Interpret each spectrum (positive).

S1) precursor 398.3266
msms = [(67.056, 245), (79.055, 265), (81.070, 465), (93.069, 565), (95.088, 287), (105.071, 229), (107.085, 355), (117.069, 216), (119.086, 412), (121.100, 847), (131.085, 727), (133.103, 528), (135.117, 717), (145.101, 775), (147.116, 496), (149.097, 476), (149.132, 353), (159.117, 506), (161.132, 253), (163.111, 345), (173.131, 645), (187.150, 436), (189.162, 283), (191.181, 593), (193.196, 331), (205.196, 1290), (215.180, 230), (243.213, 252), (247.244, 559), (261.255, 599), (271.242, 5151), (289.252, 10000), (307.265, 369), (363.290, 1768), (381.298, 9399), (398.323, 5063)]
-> Ion formula C23H44NO4+; adduct and structure open. Likely class: Glycerolipids. Elutes at 168 s.
Annotated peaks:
- 398.323 = C23H44NO4+ (precursor)
- 381.298 = C23H41O4+ (NH3 lost)
- 363.290 = C23H39O3+ (H2O + NH3 lost)
- 289.252 = C20H33O+
- 271.242 = C20H31+
- 205.196 = C15H25+
- 173.131 = C13H17+
- 159.117 = C12H15+
- 149.097 = C10H13O+
- 147.116 = C11H15+
- 145.101 = C11H13+
- 135.117 = C10H15+
- 131.085 = C10H11+
- 119.086 = C9H11+
- 93.069 = C7H9+
- 81.070 = C6H9+

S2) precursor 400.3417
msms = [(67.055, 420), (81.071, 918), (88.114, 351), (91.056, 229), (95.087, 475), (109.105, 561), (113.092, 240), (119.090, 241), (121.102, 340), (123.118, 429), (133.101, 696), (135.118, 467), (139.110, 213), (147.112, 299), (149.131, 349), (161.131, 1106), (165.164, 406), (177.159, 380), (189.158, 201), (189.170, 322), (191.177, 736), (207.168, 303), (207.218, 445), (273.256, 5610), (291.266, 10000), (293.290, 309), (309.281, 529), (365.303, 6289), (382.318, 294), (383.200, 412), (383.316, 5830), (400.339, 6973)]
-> Ion formula C23H46NO4+; adduct and structure open. Elutes at 194 s.
Annotated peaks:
- 400.339 = C23H46NO4+ (precursor)
- 383.316 = C23H43O4+ (NH3 lost)
- 365.303 = C23H41O3+ (H2O + NH3 lost)
- 309.281 = C20H37O2+ (C3H9NO2 lost)
- 291.266 = C20H35O+
- 273.256 = C20H33+
- 165.164 = C12H21+
- 133.101 = C10H13+
- 123.118 = C9H15+
- 67.055 = C5H7+

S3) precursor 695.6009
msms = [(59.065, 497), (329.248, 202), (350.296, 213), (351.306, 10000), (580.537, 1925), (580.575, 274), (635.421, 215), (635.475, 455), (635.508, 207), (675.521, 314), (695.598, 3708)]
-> Not annotated. Elutes at 195 s.

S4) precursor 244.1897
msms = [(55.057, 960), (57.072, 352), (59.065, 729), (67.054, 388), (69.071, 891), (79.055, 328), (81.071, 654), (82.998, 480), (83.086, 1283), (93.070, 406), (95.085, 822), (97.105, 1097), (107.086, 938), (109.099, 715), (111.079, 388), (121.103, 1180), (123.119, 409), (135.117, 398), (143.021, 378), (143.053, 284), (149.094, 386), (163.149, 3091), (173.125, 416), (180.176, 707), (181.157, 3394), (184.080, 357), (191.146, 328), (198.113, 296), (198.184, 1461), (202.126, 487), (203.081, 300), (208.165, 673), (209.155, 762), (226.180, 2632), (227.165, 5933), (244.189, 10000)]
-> Ion formula C13H26NO3+; adduct and structure open. Elutes at 196 s.
Annotated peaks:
- 244.189 = C13H26NO3+ (precursor)
- 227.165 = C13H23O3+ (NH3 lost)
- 226.180 = C13H24NO2+ (H2O lost)
- 209.155 = C13H21O2+ (H2O + NH3 lost)
- 198.184 = C12H24NO+ (CH2O2 lost)
- 163.149 = C12H19+ (CH7NO3 lost)
- 135.117 = C10H15+
- 111.079 = C7H11O+
- 107.086 = C8H11+
- 95.085 = C7H11+
- 93.070 = C7H9+
- 83.086 = C6H11+
- 79.055 = C6H7+
- 69.071 = C5H9+
- 67.054 = C5H7+
Candidates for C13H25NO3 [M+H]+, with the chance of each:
- 11% 13-amino-13-oxotridecanoic acid, NC(=O)CCCCCCCCCCCC(=O)O (in silico)
- 89% something else

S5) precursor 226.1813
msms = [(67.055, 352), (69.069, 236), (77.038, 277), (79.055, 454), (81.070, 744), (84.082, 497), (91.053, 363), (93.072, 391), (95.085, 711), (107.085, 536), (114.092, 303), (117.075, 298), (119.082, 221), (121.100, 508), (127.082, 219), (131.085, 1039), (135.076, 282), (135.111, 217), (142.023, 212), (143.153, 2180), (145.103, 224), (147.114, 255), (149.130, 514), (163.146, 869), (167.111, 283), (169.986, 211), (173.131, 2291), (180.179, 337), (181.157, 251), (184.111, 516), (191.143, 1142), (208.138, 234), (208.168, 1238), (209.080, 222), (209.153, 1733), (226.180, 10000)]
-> Ion formula C13H24NO2+; adduct and structure open. Elutes at 200 s.
Annotated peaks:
- 226.180 = C13H24NO2+ (precursor)
- 209.153 = C13H21O2+ (NH3 lost)
- 208.168 = C13H22NO+ (H2O lost)
- 191.143 = C13H19O+ (H2O + NH3 lost)
- 173.131 = C13H17+ (2 H2O + NH3 lost)
- 131.085 = C10H11+ (C3H13NO2 lost)
- 121.100 = C9H13+
- 114.092 = C6H12NO+
- 107.085 = C8H11+
- 95.085 = C7H11+
- 91.053 = C7H7+
- 84.082 = C5H10N+
- 81.070 = C6H9+
- 79.055 = C6H7+
- 77.038 = C6H5+
- 67.055 = C5H7+

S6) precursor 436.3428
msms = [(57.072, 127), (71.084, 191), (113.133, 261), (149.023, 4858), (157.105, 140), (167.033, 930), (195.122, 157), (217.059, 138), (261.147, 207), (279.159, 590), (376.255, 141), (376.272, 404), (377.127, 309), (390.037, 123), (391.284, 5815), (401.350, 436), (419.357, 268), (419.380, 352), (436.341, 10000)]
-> Likely formula C26H42O4 ([M+NH4]+, ion C26H46NO4+). Likely class: Benzene and substituted derivatives. Elutes at 223 s.
Annotated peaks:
- 436.341 = C26H46NO4+ (precursor)
- 391.284 = C24H39O4+ (C2H7N lost)
- 279.159 = C16H23O4+
- 167.033 = C8H7O4+
- 149.023 = C8H5O3+
- 113.133 = C8H17+

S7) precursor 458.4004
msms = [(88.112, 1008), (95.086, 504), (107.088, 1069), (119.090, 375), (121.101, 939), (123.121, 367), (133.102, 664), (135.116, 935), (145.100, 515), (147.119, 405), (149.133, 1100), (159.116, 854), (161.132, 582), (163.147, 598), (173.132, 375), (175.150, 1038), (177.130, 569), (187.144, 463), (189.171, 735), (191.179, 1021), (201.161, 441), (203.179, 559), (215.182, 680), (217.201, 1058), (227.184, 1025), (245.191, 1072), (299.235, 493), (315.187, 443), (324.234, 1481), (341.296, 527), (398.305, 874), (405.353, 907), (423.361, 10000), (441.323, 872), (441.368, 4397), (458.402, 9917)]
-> Ion formula C30H52NO2+; adduct and structure open. Elutes at 224 s.
Annotated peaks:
- 458.402 = C30H52NO2+ (precursor)
- 423.361 = C30H47O+ (H2O + NH3 lost)
- 405.353 = C30H45+ (2 H2O + NH3 lost)
- 299.235 = C21H31O+
- 245.191 = C17H25O+
- 203.179 = C15H23+
- 191.179 = C14H23+
- 163.147 = C12H19+
- 161.132 = C12H17+
- 159.116 = C12H15+
- 149.133 = C11H17+
- 145.100 = C11H13+
- 135.116 = C10H15+
- 133.102 = C10H13+
- 121.101 = C9H13+
- 95.086 = C7H11+
- 88.112 = C5H14N+

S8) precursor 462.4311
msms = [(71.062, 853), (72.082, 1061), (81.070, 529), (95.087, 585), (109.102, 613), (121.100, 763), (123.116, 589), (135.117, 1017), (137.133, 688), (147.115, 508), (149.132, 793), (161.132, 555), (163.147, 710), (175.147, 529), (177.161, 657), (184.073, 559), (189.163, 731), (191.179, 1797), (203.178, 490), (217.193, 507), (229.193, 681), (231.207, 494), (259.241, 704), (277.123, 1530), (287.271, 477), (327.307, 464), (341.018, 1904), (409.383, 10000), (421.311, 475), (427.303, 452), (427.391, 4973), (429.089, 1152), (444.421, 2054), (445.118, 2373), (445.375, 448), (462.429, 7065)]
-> Best ion formula, uncertain: C30H56NO2+. Elutes at 238 s.
Annotated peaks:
- 462.429 = C30H56NO2+ (precursor)
- 444.421 = C30H54NO+ (H2O lost)
- 427.391 = C30H51O+ (H2O + NH3 lost)
- 409.383 = C30H49+ (2 H2O + NH3 lost)
- 259.241 = C19H31+
- 229.193 = C17H25+
- 217.193 = C16H25+
- 203.178 = C15H23+
- 191.179 = C14H23+
- 189.163 = C14H21+
- 175.147 = C13H19+
- 163.147 = C12H19+
- 161.132 = C12H17+
- 149.132 = C11H17+
- 137.133 = C10H17+
- 135.117 = C10H15+
- 123.116 = C9H15+
- 121.100 = C9H13+
- 109.102 = C8H13+
- 81.070 = C6H9+

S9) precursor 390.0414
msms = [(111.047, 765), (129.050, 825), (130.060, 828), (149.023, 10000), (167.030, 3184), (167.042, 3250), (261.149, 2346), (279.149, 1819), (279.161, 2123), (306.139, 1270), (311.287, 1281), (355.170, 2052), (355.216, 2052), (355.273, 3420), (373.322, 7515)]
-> No confident match or formula. Elutes at 244 s.

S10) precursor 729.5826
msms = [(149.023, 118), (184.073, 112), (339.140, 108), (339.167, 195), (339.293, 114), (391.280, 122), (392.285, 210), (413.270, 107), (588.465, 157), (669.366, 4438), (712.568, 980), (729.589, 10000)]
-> Not annotated. Elutes at 251 s.

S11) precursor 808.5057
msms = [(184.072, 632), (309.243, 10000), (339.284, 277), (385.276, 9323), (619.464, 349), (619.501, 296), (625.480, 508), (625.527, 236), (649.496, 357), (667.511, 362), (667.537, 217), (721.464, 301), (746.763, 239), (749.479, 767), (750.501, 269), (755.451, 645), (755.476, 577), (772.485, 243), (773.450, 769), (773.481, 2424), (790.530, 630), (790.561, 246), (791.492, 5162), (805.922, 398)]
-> Ion formula C44H75NO10P+; adduct and structure open. Likely class: Glycerophospholipids. Elutes at 267 s.
Annotated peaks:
- 749.479 = C42H70O9P+ (C2H5NO lost)
- 309.243 = C19H33O3+
- 184.072 = C5H15NO4P+

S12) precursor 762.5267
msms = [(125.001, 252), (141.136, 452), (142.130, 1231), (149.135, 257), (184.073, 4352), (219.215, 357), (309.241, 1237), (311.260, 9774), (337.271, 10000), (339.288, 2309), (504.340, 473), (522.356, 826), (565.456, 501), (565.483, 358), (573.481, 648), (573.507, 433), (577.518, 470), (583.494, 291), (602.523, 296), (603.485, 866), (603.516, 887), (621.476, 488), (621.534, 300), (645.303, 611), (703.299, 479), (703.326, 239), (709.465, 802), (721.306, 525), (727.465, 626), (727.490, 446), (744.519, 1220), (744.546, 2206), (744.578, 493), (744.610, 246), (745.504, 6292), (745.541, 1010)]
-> Ion formula C40H77NO10P+; adduct and structure open. Likely class: Glycerophospholipids. Elutes at 284 s.
Annotated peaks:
- 745.504 = C40H74O10P+ (NH3 lost)
- 744.519 = C40H75NO9P+ (H2O lost)
- 727.490 = C40H72O9P+ (H2O + NH3 lost)
- 603.516 = C35H71O7+
- 577.518 = C37H69O4+
- 573.507 = C34H69O6+
- 522.356 = C26H53NO7P+
- 339.288 = C21H39O3+
- 337.271 = C21H37O3+
- 309.241 = C19H33O3+
- 184.073 = C5H15NO4P+

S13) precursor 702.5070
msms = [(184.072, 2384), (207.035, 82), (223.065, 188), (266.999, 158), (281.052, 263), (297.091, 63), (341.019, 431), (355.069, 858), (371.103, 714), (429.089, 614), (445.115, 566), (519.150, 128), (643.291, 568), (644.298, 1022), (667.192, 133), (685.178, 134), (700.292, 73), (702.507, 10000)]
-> [M+H]+ of PC 30:2, C38H72NO8P (rule-based lipid annotation). Elutes at 286 s.
Annotated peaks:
- 702.507 = C38H73NO8P+ (precursor)
- 184.072 = C5H15NO4P+

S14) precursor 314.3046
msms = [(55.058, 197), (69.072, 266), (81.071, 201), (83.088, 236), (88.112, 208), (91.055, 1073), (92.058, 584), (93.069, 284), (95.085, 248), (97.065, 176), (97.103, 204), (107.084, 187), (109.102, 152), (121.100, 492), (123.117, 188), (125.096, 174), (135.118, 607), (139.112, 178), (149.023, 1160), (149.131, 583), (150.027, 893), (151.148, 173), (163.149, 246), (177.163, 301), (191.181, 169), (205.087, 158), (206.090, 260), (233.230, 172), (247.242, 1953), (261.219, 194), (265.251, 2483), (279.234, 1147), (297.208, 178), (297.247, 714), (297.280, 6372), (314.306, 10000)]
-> Ion formula C19H40NO2+; adduct and structure open. Elutes at 288 s.
Annotated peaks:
- 314.306 = C19H40NO2+ (precursor)
- 297.280 = C19H37O2+ (NH3 lost)
- 265.251 = C18H33O+ (CH7NO lost)
- 247.242 = C18H31+ (CH9NO2 lost)
- 121.100 = C9H13+
- 93.069 = C7H9+
- 91.055 = C7H7+

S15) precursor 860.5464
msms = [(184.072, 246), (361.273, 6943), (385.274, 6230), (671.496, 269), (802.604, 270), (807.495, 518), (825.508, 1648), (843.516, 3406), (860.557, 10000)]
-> Best ion formula, uncertain: C48H79NO10P+. Elutes at 292 s.
Annotated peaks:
- 843.516 = C48H76O10P+ (NH3 lost)
- 825.508 = C48H74O9P+ (H2O + NH3 lost)
- 807.495 = C48H72O8P+ (2 H2O + NH3 lost)
- 385.274 = C25H37O3+
- 361.273 = C23H37O3+

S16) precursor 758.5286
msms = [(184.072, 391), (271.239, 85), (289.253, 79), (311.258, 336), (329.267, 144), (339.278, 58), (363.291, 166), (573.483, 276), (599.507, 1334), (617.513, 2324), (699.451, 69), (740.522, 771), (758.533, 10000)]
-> Ion formula C41H77NO9P+; adduct and structure open. Likely class: Glycerophospholipids. Elutes at 295 s.
Annotated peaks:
- 758.533 = C41H77NO9P+ (precursor)
- 740.522 = C41H75NO8P+ (H2O lost)
- 617.513 = C39H69O5+
- 599.507 = C39H67O4+
- 573.483 = C37H65O4+
- 329.267 = C19H37O4+
- 311.258 = C19H35O3+
- 184.072 = C5H15NO4P+

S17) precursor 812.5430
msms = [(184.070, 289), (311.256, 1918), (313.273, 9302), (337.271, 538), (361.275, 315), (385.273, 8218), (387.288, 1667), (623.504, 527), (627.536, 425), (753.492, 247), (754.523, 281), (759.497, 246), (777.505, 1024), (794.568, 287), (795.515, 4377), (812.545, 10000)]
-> Ion formula C44H79NO10P+; adduct and structure open. Likely class: Glycerophospholipids. Elutes at 303 s.
Annotated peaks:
- 812.545 = C44H79NO10P+ (precursor)
- 795.515 = C44H76O10P+ (NH3 lost)
- 777.505 = C44H74O9P+ (H2O + NH3 lost)
- 627.536 = C41H71O4+
- 387.288 = C25H39O3+
- 337.271 = C21H37O3+
- 313.273 = C19H37O3+
- 311.256 = C19H35O3+

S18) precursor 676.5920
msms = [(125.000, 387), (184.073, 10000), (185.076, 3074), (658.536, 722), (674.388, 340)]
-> No confident match or formula. Elutes at 307 s.

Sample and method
Source: Homo sapiens
Study design: Lipidomics of HuH-7_Lok liver cell lines with stable overexpression or shRNA knockdown of NAFLD-associated genes such as PNPLA3, GCKR, PPP1R3B and TM6SF2. All cells were loaded with oleate-BSA before collection. The design compares modified lines with vector or non-targeting controls.
Treatment: BSA-oleate
Dose: 200 µM oleate for 24 h
Medium: delipidated serum DMEM
Strain: HuH-7_Lok
Material: HuH-7_Lok liver cell line cells
Genotype: PPP1R3B knockdown (shRNA)
Study: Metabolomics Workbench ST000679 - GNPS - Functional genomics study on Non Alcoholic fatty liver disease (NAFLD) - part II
Tags: Metabolomics Workbench, ST000679, MS analysis
